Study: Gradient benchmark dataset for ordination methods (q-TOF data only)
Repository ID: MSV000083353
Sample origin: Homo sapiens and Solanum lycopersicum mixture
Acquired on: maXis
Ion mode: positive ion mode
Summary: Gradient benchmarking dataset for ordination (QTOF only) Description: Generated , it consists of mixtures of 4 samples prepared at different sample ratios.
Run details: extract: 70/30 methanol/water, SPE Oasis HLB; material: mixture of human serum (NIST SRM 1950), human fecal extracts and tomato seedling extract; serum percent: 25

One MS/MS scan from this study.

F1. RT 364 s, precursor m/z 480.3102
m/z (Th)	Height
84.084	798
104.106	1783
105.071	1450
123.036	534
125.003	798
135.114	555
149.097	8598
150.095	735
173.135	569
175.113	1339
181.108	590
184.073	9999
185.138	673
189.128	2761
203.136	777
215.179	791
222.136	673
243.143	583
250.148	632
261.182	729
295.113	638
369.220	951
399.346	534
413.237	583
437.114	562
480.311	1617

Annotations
F1 (480.3102): Level 3: LPC 15:1 | C23H46NO7P | [M+H]+.
Assigned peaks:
- 105.071 C8H9+
- 149.097 C10H13O+
- 175.113 C12H15O+
- 184.073 C5H15NO4P+
- 189.128 C13H17O+
- 215.179 C16H23+
- 369.220 C20H34O4P+
- 480.311 precursor
